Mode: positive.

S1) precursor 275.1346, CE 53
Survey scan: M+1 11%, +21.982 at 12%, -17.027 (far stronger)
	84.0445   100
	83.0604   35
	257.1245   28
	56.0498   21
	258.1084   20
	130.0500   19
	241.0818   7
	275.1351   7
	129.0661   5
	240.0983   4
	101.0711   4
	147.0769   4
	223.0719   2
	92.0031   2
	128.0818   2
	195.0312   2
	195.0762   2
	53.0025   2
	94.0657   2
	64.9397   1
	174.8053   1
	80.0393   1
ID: C10H19N4O5+; most likely C10H18N4O5 as [M+H]+. No structure assigned. Class: Carboxylic acids and derivatives. Confidence 1.00. tR 13.7 min.
Fragment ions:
- 275.1351: precursor
- 258.1084: C10H16N3O5+
- 257.1245: C10H17N4O4+
- 240.0983: C10H14N3O4+
- 147.0769: C5H11N2O3+
- 130.0500: C5H8NO3+
- 129.0661: C5H9N2O2+
- 101.0711: C4H9N2O+
- 84.0445: C4H6NO+
- 83.0604: C4H7N2+
- 56.0498: C3H6N+
Ranked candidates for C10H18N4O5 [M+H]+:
- 18% H-Gln-Gln-OH, NC(=O)CCC(N)C(=O)NC(CCC(N)=O)C(=O)O
- 3% Glutaminyl-Gamma-glutamate, NC(=O)CCC(N)C(=O)NC(=O)CCC(N)C(=O)O
- 79% something else

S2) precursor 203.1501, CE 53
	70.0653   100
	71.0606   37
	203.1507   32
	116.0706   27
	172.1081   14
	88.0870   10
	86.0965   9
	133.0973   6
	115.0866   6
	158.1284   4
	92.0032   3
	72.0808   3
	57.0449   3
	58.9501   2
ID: Putatively Symmetric dimethylarginine (C8H18N4O2, [M+H]+): CN=C(NC)NCCCC(N)C(=O)O. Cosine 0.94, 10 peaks. tR 14.7 min.
Fragment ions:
- 203.1507: precursor
- 172.1081: C7H14N3O2+
- 158.1284: C7H16N3O+
- 133.0973: C5H13N2O2+ (piece *NCCCC(N)C(=O)O)
- 116.0706: C5H10NO2+ (piece *CCCC(N)C(=O)O)
- 115.0866: C5H11N2O+
- 88.0870: C3H10N3+
- 72.0808: C4H10N+
- 71.0606: C3H7N2+
- 70.0653: C4H8N+
- 57.0449: C2H5N2+

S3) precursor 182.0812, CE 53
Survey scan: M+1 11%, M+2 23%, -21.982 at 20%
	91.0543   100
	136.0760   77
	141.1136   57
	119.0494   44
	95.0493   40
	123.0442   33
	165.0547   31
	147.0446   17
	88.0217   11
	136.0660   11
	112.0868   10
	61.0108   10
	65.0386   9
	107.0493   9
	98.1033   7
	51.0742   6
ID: Putatively Tyrosine (C9H11NO3, [M+H]+): NC(Cc1ccc(O)cc1)C(=O)O. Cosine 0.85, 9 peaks. tR 13.7 min.
Fragment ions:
- 165.0547: C9H9O3+
- 147.0446: C9H7O2+
- 136.0760: C8H10NO+ tyrosine immonium
- 123.0442: C7H7O2+
- 119.0494: C8H7O+
- 107.0493: C7H7O+ hydroxybenzyl
- 95.0493: C6H7O+ (piece *c1ccc(O)cc1)
- 91.0543: C7H7+ benzyl/tropylium
- 65.0386: C5H5+

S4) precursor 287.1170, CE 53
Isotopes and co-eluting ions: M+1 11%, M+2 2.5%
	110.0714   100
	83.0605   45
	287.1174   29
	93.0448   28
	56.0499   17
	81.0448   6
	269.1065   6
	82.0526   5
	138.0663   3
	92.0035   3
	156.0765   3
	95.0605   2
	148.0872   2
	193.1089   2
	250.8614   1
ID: C11H19N4O3S+; most likely C11H18N4O3S as [M+H]+. No structure assigned. Confidence 0.97. tR 14.4 min.
Fragment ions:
- 287.1174: precursor
- 269.1065: C11H17N4O2S+
- 110.0714: C5H8N3+
- 93.0448: C5H5N2+
- 83.0605: C4H7N2+
- 81.0448: C4H5N2+
- 56.0499: C3H6N+
Ranked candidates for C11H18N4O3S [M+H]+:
- 30% Histidylmethionine, CSCCC(NC(=O)C(N)Cc1c[nH]cn1)C(=O)O
- 5% methionylhistidine, CSCCC(N)C(=O)NC(Cc1cnc[nH]1)C(=O)O
- 65% something else

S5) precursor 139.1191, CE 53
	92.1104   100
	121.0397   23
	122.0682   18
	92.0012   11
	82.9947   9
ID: Not annotated. tR 14.5 min.

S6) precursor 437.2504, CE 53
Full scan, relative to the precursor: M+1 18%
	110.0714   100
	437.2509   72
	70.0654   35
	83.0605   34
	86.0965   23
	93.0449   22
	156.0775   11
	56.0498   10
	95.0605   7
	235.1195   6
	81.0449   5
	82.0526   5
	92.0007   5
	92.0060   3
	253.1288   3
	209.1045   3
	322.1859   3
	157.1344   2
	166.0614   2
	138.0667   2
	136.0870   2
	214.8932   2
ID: C20H33N6O5+; most likely C20H32N6O5 as [M+H]+. No structure assigned. Confidence 0.99. tR 13.8 min.
Fragment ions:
- 437.2509: precursor
- 235.1195: C11H15N4O2+
- 156.0775: C6H10N3O2+
- 110.0714: C5H8N3+
- 95.0605: C5H7N2+
- 93.0449: C5H5N2+
- 86.0965: C5H12N+
- 83.0605: C4H7N2+
- 81.0449: C4H5N2+
- 70.0654: C4H8N+
- 56.0498: C3H6N+
Ranked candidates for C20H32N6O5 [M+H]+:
- 9% CC(C)CC(N)C(=O)NC(C)C(=O)NC(Cc1cnc[nH]1)C(=O)N1CCCC1C(=O)O (in silico)
- 4% CCC(C)C(N)C(=O)NC(C)C(=O)NC(Cc1cnc[nH]1)C(=O)N1CCCC1C(=O)O (in silico)
- 87% something else

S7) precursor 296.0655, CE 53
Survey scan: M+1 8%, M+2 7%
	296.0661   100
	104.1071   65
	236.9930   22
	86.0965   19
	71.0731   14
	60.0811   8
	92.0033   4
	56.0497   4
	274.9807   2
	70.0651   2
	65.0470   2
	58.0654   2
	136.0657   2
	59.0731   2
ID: [M+K]+ of C8H20NO6P: Glycero-3-phosphocholine, C[N+](C)(C)CCOP(=O)([O-])OCC(O)CO. Class: Glycerophospholipids. Confidence 0.92. tR 13.4 min.
Fragment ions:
- 296.0661: precursor
- 236.9930: C5H11KO6P+ (piece *CCOP(=O)([O-])OCC(O)CO)
- 104.1071: C5H14NO+ choline
- 86.0965: C5H12N+
- 60.0811: C3H10N+ protonated trimethylamine
- 56.0497: C3H6N+
Ranked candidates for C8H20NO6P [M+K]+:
- 92% Glycero-3-phosphocholine, C[N+](C)(C)CCOP(=O)([O-])OCC(O)CO
- 8% something else

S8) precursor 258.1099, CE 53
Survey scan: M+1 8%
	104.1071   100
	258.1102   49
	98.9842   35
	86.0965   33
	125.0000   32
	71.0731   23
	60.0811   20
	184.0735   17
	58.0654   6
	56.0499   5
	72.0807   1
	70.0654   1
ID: Level 2: Glycero-3-phosphocholine | C8H21NO6P | [M]+ | C[N+](C)(C)CCOP(=O)(O)OCC(O)CO. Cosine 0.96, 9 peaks. tR 13.9 min.
Fragment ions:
- 258.1102: precursor
- 184.0735: C5H15NO4P+ phosphocholine head group
- 125.0000: C2H6O4P+
- 104.1071: C5H14NO+ choline
- 98.9842: H4O4P+
- 86.0965: C5H12N+
- 72.0807: C4H10N+
- 60.0811: C3H10N+ protonated trimethylamine
- 58.0654: C3H8N+ dimethyliminium
- 56.0499: C3H6N+

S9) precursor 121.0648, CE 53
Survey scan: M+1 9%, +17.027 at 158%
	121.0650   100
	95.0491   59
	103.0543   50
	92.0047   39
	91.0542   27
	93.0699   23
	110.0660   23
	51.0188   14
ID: The ion is C8H9O+. Confidence 1.00. tR 14.5 min.
Fragment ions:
- 121.0650: precursor
- 103.0543: C8H7+
- 95.0491: C6H7O+
- 93.0699: C7H9+
- 91.0542: C7H7+

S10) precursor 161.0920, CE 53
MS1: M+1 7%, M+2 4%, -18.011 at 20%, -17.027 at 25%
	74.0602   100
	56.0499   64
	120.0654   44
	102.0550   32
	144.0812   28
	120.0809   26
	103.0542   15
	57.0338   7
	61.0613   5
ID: The ion is C6H13N2O3+. Confidence 1.00. tR 14.2 min.
Fragment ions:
- 120.0654: C4H10NO3+
- 102.0550: C4H8NO2+
- 74.0602: C3H8NO+
- 57.0338: C3H5O+
- 56.0499: C3H6N+

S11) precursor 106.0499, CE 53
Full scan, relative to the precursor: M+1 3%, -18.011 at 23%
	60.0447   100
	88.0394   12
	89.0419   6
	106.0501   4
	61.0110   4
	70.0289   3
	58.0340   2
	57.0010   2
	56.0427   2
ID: The ion is C3H8NO3+. Class: Carboxylic acids and derivatives. May be an in-source fragment. Confidence 1.00. tR 13.9 min.
Fragment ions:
- 106.0501: precursor
- 88.0394: C3H6NO2+
- 60.0447: C2H6NO+

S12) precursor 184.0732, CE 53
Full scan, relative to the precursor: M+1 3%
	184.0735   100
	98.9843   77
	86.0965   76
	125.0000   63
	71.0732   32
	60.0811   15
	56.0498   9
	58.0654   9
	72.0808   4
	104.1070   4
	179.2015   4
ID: The ion is C5H15NO4P+. Confidence 1.00. tR 13.4 min.
Fragment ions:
- 184.0735: precursor
- 125.0000: C2H6O4P+
- 104.1070: C5H14NO+
- 98.9843: H4O4P+
- 86.0965: C5H12N+
- 72.0808: C4H10N+
- 60.0811: C3H10N+
- 58.0654: C3H8N+
- 56.0498: C3H6N+

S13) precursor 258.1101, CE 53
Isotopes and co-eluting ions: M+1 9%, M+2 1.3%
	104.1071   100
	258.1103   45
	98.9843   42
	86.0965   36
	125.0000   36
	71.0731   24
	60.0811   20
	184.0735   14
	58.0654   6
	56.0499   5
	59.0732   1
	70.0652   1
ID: [M]+, C8H21NO6P, C[N+](C)(C)CCOP(=O)(O)OCC(O)CO, Glycero-3-phosphocholine [level 2]. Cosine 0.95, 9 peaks. tR 13.5 min.
Fragment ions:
- 258.1103: precursor
- 184.0735: C5H15NO4P+ phosphocholine head group
- 125.0000: C2H6O4P+
- 104.1071: C5H14NO+ choline
- 98.9843: H4O4P+
- 86.0965: C5H12N+
- 60.0811: C3H10N+ protonated trimethylamine
- 58.0654: C3H8N+ dimethyliminium
- 56.0499: C3H6N+

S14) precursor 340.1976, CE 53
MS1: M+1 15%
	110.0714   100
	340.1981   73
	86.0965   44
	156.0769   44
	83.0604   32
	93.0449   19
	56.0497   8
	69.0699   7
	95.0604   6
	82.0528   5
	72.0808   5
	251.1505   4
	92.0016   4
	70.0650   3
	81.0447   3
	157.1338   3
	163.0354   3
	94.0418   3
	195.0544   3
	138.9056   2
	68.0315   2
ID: C15H26N5O4+; most likely C15H25N5O4 as [M+H]+. No structure assigned. Confidence 0.97. tR 14.4 min.
Fragment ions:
- 340.1981: precursor
- 251.1505: C12H19N4O2+
- 156.0769: C6H10N3O2+
- 110.0714: C5H8N3+
- 95.0604: C5H7N2+
- 93.0449: C5H5N2+
- 86.0965: C5H12N+
- 83.0604: C4H7N2+
- 72.0808: C4H10N+
- 69.0699: C5H9+
- 56.0497: C3H6N+
Ranked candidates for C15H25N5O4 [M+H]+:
- 46% CCC(C)C(NC(=O)C(C)N)C(=O)NC(Cc1cnc[nH]1)C(=O)O
- 5% CC(C)CC(NC(=O)C(C)N)C(=O)NC(Cc1cnc[nH]1)C(=O)O
- 49% something else

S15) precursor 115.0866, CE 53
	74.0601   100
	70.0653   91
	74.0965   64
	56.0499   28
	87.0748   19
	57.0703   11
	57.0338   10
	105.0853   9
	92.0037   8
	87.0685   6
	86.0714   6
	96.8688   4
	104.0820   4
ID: The ion is C5H11N2O+. Confidence 1.00. tR 14.2 min.
Fragment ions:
- 74.0601: C3H8NO+
- 70.0653: C4H8N+
- 57.0703: C4H9+
- 57.0338: C3H5O+
- 56.0499: C3H6N+

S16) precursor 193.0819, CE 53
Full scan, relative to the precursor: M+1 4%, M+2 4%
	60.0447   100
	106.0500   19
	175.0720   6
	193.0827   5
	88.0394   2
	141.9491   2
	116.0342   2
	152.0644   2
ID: The ion is C6H13N2O5+. Class: Carboxylic acids and derivatives. May be an in-source fragment. Confidence 1.00. tR 13.9 min.
Fragment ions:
- 193.0827: precursor
- 175.0720: C6H11N2O4+
- 106.0500: C3H8NO3+
- 60.0447: C2H6NO+

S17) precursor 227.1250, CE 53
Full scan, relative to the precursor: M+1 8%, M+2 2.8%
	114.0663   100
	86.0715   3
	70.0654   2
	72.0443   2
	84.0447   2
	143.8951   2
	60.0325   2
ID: The ion is C8H15N6O2+. Confidence 0.99. tR 13.8 min.
Fragment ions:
- 114.0663: C4H8N3O+

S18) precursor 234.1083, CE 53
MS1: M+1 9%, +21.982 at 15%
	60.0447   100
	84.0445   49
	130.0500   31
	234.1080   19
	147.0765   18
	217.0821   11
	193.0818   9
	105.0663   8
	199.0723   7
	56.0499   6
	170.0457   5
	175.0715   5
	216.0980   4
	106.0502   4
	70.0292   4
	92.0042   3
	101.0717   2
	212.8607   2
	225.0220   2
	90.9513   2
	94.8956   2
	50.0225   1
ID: C8H16N3O5+; most likely C8H15N3O5 as [M+H]+. No structure assigned. Confidence 1.00. tR 13.9 min.
Fragment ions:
- 234.1080: precursor
- 217.0821: C8H13N2O5+
- 216.0980: C8H14N3O4+
- 199.0723: C8H11N2O4+
- 193.0818: C6H13N2O5+
- 175.0715: C6H11N2O4+
- 170.0457: C7H8NO4+
- 147.0765: C5H11N2O3+
- 130.0500: C5H8NO3+
- 106.0502: C3H8NO3+
- 105.0663: C3H9N2O2+
- 84.0445: C4H6NO+
- 60.0447: C2H6NO+
- 56.0499: C3H6N+
Ranked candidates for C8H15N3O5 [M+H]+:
- 31% Ser-Gln, NC(=O)CCC(NC(=O)C(N)CO)C(=O)O
- 4% Serinyl-Gamma-glutamate, NC(CCC(=O)NC(=O)C(N)CO)C(=O)O
- 65% something else

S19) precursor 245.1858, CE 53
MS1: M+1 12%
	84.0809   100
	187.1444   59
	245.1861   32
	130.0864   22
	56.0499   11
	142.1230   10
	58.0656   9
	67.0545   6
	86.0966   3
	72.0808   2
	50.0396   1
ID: C12H25N2O3+; most likely C12H24N2O3 as [M+H]+. No structure assigned. Class: Carboxylic acids and derivatives. Confidence 0.98. tR 14.0 min.
Fragment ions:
- 245.1861: precursor
- 187.1444: C9H19N2O2+
- 142.1230: C8H16NO+
- 130.0864: C6H12NO2+
- 84.0809: C5H10N+
- 67.0545: C5H7+
- 58.0656: C3H8N+
- 56.0499: C3H6N+
Ranked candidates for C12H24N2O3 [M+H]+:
- 13% CC(=O)CC(C)(C)NCCCCC(N)C(=O)O (in silico)
- 87% something else

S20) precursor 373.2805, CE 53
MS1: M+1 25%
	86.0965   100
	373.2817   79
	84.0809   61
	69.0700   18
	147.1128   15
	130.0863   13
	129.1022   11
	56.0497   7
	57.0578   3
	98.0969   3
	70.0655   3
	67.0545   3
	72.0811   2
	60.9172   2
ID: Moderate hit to isoleucylisoleucyllysine, CCC(C)C(N)C(=O)NC(C(=O)NC(CCCCN)C(=O)O)C(C)CC; C18H36N4O4 as [M+H]+. The formula is firmer than the structure. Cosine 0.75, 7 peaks. tR 13.6 min.
Fragment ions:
- 373.2817: precursor
- 147.1128: C6H15N2O2+
- 130.0863: C6H12NO2+
- 129.1022: C6H13N2O+
- 86.0965: C5H12N+
- 84.0809: C5H10N+
- 72.0811: C4H10N+
- 70.0655: C4H8N+

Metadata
Organism: Mus musculus
Acquired on: Thermo Q Exactive Orbitrap
Sample: material: duodenum intestinal content; time: 4 h after injection; dose: 3 µg per mouse; treatment: intracerebroventricular leptin; chromatography: HILIC; Merck SeQuant ZIC-HILIC (150 x 2.1 mm, 5 µm); treatment group: Leptin
Project: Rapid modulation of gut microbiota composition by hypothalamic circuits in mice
